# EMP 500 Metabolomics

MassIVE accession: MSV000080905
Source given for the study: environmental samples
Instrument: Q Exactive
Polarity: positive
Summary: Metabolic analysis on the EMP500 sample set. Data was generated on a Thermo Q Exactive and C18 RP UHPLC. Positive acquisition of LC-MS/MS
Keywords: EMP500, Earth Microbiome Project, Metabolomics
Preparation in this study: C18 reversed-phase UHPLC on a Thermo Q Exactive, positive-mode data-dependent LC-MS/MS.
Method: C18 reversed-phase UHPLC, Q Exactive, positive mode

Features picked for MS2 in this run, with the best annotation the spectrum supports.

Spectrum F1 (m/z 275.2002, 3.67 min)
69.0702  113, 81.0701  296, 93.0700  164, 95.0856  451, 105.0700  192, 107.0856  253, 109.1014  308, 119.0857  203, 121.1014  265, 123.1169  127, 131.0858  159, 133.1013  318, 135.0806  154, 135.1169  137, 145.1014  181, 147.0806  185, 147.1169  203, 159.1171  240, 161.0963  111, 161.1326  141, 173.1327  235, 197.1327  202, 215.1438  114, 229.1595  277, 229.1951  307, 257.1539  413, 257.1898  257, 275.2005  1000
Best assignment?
The ion is C18H27O2+.
Peak assignments: 69.0702 = C5H9+; 81.0701 = C6H9+ loss of C12H18O2; 93.0700 = C7H9+ loss of C11H18O2; 95.0856 = C7H11+ loss of C11H16O2; 105.0700 = C8H9+ loss of C10H18O2; 107.0856 = C8H11+ loss of C10H16O2; 109.1014 = C8H13+ loss of C10H14O2; 119.0857 = C9H11+ loss of C9H16O2; 135.0806 = C9H11O+ loss of C9H16O; 147.0806 = C10H11O+ loss of C8H16O; 161.0963 = C11H13O+ loss of C7H14O; 161.1326 = C12H17+ loss of C6H10O2; 197.1327 = C15H17+ loss of C3H10O2; 215.1438 = C15H19O+ loss of C3H8O; 229.1595 = C16H21O+ loss of C2H6O; 229.1951 = C17H25+ loss of CH2O2; 257.1898 = C18H25O+ loss of H2O; 275.2005 = precursor

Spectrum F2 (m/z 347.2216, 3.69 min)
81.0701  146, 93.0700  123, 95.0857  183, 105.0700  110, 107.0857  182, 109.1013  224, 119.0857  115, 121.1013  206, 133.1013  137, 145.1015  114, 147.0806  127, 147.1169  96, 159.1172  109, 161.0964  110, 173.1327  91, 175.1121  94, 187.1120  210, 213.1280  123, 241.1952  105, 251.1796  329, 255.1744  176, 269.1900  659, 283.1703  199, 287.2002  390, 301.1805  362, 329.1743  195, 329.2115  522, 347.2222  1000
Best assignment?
The ion is C21H31O4+.
Peak assignments: 81.0701 = C6H9+; 93.0700 = C7H9+; 95.0857 = C7H11+; 105.0700 = C8H9+; 107.0857 = C8H11+; 109.1013 = C8H13+; 119.0857 = C9H11+; 147.0806 = C10H11O+; 161.0964 = C11H13O+ loss of C10H18O3; 175.1121 = C12H15O+ loss of C9H16O3; 187.1120 = C13H15O+ loss of C8H16O3; 213.1280 = C15H17O+ loss of C6H14O3; 241.1952 = C18H25+ loss of C3H6O4; 251.1796 = C19H23+ loss of C2H8O4; 255.1744 = C18H23O+ loss of C3H8O3; 269.1900 = C19H25O+ loss of C2H6O3; 283.1703 = C19H23O2+ loss of C2H8O2; 287.2002 = C19H27O2+ loss of C2H4O2; 301.1805 = C19H25O3+ loss of C2H6O; 329.2115 = C21H29O3+ loss of H2O; 347.2222 = precursor

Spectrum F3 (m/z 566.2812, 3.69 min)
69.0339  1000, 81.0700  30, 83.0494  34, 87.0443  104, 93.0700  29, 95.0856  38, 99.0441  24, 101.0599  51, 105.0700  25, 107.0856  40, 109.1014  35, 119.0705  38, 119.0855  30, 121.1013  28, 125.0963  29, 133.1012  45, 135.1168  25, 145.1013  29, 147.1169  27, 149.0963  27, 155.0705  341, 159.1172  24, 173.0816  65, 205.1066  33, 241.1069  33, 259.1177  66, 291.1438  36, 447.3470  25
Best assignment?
Ion C25H44NO13+, likely [M+NH4]+ of C25H40O13; structure open. Class: Carboxylic acids and derivatives.
Peak assignments: 69.0339 = C4H5O+; 87.0443 = C4H7O2+; 101.0599 = C5H9O2+; 107.0856 = C8H11+; 155.0705 = C8H11O3+; 173.0816 = C8H13O4+; 259.1177 = C12H19O6+
Ranked candidates for C25H40O13 [M+NH4]+: 20% COC(=O)CC(C)OC(=O)CC(C)OC(=O)CC(C)OC(=O)CC(C)OC(=O)CC(C)OC(=O)CC(C)O (in silico); 80% not listed

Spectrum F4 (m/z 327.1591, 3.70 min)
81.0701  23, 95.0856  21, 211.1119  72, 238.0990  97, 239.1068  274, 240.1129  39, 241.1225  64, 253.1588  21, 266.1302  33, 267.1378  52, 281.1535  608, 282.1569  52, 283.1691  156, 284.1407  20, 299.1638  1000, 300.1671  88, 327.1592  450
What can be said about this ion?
The ion is C20H23O4+.
Peak assignments: 211.1119 = C15H15O+ loss of C5H8O3; 239.1068 = C16H15O2+ loss of C4H8O2; 241.1225 = C16H17O2+ loss of C4H6O2; 267.1378 = C18H19O2+ loss of C2H4O2; 281.1535 = C19H21O2+ loss of CH2O2; 283.1691 = C19H23O2+ loss of CO2; 299.1638 = C19H23O3+ loss of CO; 327.1592 = precursor

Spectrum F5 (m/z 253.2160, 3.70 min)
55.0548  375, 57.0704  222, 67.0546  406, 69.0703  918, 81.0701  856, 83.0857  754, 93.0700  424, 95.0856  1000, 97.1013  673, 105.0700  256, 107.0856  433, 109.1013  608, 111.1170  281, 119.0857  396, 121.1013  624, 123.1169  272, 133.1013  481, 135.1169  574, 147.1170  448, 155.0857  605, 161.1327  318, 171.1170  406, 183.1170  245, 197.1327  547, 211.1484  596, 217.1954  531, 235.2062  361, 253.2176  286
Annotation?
The ion is C16H29O2+.
Peak assignments: 55.0548 = C4H7+ loss of C12H22O2; 57.0704 = C4H9+ loss of C12H20O2; 67.0546 = C5H7+ loss of C11H22O2; 69.0703 = C5H9+ loss of C11H20O2; 81.0701 = C6H9+ loss of C10H20O2; 83.0857 = C6H11+ loss of C10H18O2; 93.0700 = C7H9+ loss of C9H20O2; 95.0856 = C7H11+ loss of C9H18O2; 97.1013 = C7H13+ loss of C9H16O2; 105.0700 = C8H9+ loss of C8H20O2; 107.0856 = C8H11+ loss of C8H18O2; 109.1013 = C8H13+ loss of C8H16O2; 111.1170 = C8H15+ loss of C8H14O2; 119.0857 = C9H11+ loss of C7H18O2; 217.1954 = C16H25+ loss of 2 H2O; 235.2062 = C16H27O+ loss of H2O; 253.2176 = precursor

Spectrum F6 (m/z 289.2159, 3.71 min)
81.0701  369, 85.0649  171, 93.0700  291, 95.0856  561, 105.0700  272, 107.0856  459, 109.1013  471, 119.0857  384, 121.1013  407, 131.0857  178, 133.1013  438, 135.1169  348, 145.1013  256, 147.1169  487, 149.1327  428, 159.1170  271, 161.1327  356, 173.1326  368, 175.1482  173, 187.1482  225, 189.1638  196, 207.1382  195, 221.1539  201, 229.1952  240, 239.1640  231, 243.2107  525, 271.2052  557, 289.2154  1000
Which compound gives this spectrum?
The ion is C19H29O2+.
Peak assignments: 81.0701 = C6H9+; 85.0649 = C5H9O+; 93.0700 = C7H9+ loss of C12H20O2; 95.0856 = C7H11+ loss of C12H18O2; 105.0700 = C8H9+ loss of C11H20O2; 107.0856 = C8H11+ loss of C11H18O2; 109.1013 = C8H13+ loss of C11H16O2; 119.0857 = C9H11+ loss of C10H18O2; 149.1327 = C11H17+ loss of C8H12O2; 161.1327 = C12H17+ loss of C7H12O2; 175.1482 = C13H19+ loss of C6H10O2; 187.1482 = C14H19+ loss of C5H10O2; 189.1638 = C14H21+ loss of C5H8O2; 207.1382 = C13H19O2+ loss of C6H10; 221.1539 = C14H21O2+ loss of C5H8; 229.1952 = C17H25+ loss of C2H4O2; 243.2107 = C18H27+ loss of CH2O2; 271.2052 = C19H27O+ loss of H2O; 289.2154 = precursor

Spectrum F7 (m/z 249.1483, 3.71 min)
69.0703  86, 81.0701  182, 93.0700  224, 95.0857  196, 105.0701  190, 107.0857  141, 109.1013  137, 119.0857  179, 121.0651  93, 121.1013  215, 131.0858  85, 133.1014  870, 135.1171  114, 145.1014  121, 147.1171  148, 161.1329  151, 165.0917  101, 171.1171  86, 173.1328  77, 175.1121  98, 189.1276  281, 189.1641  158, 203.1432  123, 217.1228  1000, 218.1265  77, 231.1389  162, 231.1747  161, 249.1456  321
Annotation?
The ion is C15H21O3+.
Peak assignments: 69.0703 = C5H9+ loss of C10H12O3; 81.0701 = C6H9+ loss of C9H12O3; 93.0700 = C7H9+ loss of C8H12O3; 95.0857 = C7H11+ loss of C8H10O3; 105.0701 = C8H9+ loss of C7H12O3; 107.0857 = C8H11+ loss of C7H10O3; 109.1013 = C8H13+ loss of C7H8O3; 119.0857 = C9H11+ loss of C6H10O3; 121.0651 = C8H9O+ loss of C7H12O2; 161.1329 = C12H17+ loss of C3H4O3; 165.0917 = C10H13O2+ loss of C5H8O; 171.1171 = C13H15+ loss of C2H6O3; 175.1121 = C12H15O+ loss of C3H6O2; 189.1276 = C13H17O+ loss of C2H4O2; 203.1432 = C14H19O+ loss of CH2O2; 217.1228 = C14H17O2+ loss of CH4O; 231.1389 = C15H19O2+ loss of H2O

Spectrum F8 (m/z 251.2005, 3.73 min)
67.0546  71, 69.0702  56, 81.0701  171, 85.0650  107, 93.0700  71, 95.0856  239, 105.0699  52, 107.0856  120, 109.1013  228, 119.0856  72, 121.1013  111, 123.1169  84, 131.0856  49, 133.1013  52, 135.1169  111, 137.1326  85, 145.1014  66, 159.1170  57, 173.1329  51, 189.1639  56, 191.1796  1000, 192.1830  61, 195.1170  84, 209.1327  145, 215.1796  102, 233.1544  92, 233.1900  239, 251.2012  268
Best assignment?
Ion C16H27O2+, likely [M+H]+ of C16H26O2; structure open.
Peak assignments: 67.0546 = C5H7+ loss of C11H20O2; 69.0702 = C5H9+ loss of C11H18O2; 81.0701 = C6H9+ loss of C10H18O2; 85.0650 = C5H9O+ loss of C11H18O; 93.0700 = C7H9+ loss of C9H18O2; 95.0856 = C7H11+ loss of C9H16O2; 105.0699 = C8H9+ loss of C8H18O2; 107.0856 = C8H11+ loss of C8H16O2; 109.1013 = C8H13+ loss of C8H14O2; 119.0856 = C9H11+ loss of C7H16O2; 137.1326 = C10H17+ loss of C6H10O2; 189.1639 = C14H21+ loss of C2H6O2; 191.1796 = C14H23+ loss of C2H4O2; 215.1796 = C16H23+ loss of 2 H2O; 233.1900 = C16H25O+ loss of H2O; 251.2012 = precursor
Ranked candidates for C16H26O2 [M+H]+: 11% Sclareolide, CC1(C)CCCC2(C)C1CCC1(C)OC(=O)CC12; 89% not listed

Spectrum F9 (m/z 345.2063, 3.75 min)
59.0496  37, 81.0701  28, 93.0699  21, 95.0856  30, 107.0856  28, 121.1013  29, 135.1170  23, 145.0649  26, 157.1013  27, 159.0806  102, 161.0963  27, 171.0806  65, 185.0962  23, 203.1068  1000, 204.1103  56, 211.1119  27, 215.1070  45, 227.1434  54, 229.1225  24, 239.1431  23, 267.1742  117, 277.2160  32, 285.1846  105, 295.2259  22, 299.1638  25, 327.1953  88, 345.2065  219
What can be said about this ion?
The ion is C21H29O4+. Class: Prenol lipids.
Peak assignments: 159.0806 = C11H11O+ loss of C10H18O3; 171.0806 = C12H11O+ loss of C9H18O3; 203.1068 = C13H15O2+ loss of C8H14O2; 215.1070 = C14H15O2+ loss of C7H14O2; 227.1434 = C16H19O+ loss of C5H10O3; 267.1742 = C19H23O+ loss of C2H6O3; 285.1846 = C19H25O2+ loss of C2H4O2; 327.1953 = C21H27O3+ loss of H2O; 345.2065 = precursor

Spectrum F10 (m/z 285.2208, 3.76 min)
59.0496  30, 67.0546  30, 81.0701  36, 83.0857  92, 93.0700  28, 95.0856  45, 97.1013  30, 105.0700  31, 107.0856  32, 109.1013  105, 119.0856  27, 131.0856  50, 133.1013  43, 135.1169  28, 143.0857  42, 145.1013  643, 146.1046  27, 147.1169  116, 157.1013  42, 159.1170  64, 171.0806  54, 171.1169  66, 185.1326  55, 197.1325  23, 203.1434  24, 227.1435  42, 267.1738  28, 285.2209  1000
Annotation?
The ion is C20H29O+.
Peak assignments: 59.0496 = C3H7O+; 67.0546 = C5H7+; 81.0701 = C6H9+; 83.0857 = C6H11+; 93.0700 = C7H9+ loss of C13H20O; 95.0856 = C7H11+ loss of C13H18O; 97.1013 = C7H13+ loss of C13H16O; 105.0700 = C8H9+ loss of C12H20O; 107.0856 = C8H11+ loss of C12H18O; 109.1013 = C8H13+ loss of C12H16O; 119.0856 = C9H11+ loss of C11H18O; 143.0857 = C11H11+ loss of C9H18O; 157.1013 = C12H13+ loss of C8H16O; 171.0806 = C12H11O+ loss of C8H18; 171.1169 = C13H15+ loss of C7H14O; 185.1326 = C14H17+ loss of C6H12O; 227.1435 = C16H19O+ loss of C4H10; 285.2209 = precursor

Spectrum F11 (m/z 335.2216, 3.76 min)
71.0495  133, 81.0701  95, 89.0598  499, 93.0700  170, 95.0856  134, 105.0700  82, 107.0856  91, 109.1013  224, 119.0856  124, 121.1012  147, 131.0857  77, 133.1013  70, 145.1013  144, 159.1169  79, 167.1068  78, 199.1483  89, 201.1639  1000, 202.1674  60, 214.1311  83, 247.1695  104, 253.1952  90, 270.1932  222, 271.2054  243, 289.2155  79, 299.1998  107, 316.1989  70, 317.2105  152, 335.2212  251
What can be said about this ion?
The ion is C20H31O4+.
Peak assignments: 71.0495 = C4H7O+; 81.0701 = C6H9+; 93.0700 = C7H9+; 95.0856 = C7H11+; 105.0700 = C8H9+; 107.0856 = C8H11+; 109.1013 = C8H13+; 119.0856 = C9H11+; 167.1068 = C10H15O2+ loss of C10H16O2; 199.1483 = C15H19+ loss of C5H12O4; 201.1639 = C15H21+ loss of C5H10O4; 247.1695 = C16H23O2+ loss of C4H8O2; 253.1952 = C19H25+ loss of CH6O4; 271.2054 = C19H27O+ loss of CH2O2 + H2O; 289.2155 = C19H29O2+ loss of CH2O2; 299.1998 = C20H27O2+ loss of 2 H2O; 317.2105 = C20H29O3+ loss of H2O; 335.2212 = precursor

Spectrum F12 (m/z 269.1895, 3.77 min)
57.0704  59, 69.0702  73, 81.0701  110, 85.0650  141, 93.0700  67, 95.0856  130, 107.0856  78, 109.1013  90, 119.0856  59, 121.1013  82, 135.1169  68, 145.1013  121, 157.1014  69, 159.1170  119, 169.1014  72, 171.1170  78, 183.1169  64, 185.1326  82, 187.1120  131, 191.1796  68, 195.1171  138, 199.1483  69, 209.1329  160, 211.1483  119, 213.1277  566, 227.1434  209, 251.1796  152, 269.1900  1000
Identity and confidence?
The ion is C19H25O+.
Peak assignments: 57.0704 = C4H9+; 69.0702 = C5H9+; 81.0701 = C6H9+ loss of C13H16O; 85.0650 = C5H9O+ loss of C14H16; 93.0700 = C7H9+ loss of C12H16O; 95.0856 = C7H11+ loss of C12H14O; 107.0856 = C8H11+ loss of C11H14O; 109.1013 = C8H13+ loss of C11H12O; 119.0856 = C9H11+ loss of C10H14O; 157.1014 = C12H13+ loss of C7H12O; 169.1014 = C13H13+ loss of C6H12O; 171.1170 = C13H15+ loss of C6H10O; 183.1169 = C14H15+ loss of C5H10O; 185.1326 = C14H17+ loss of C5H8O; 187.1120 = C13H15O+ loss of C6H10; 195.1171 = C15H15+ loss of C4H10O; 199.1483 = C15H19+ loss of C4H6O; 209.1329 = C16H17+ loss of C3H8O; 211.1483 = C16H19+ loss of C3H6O; 213.1277 = C15H17O+ loss of C4H8; 227.1434 = C16H19O+ loss of C3H6; 251.1796 = C19H23+ loss of H2O; 269.1900 = precursor
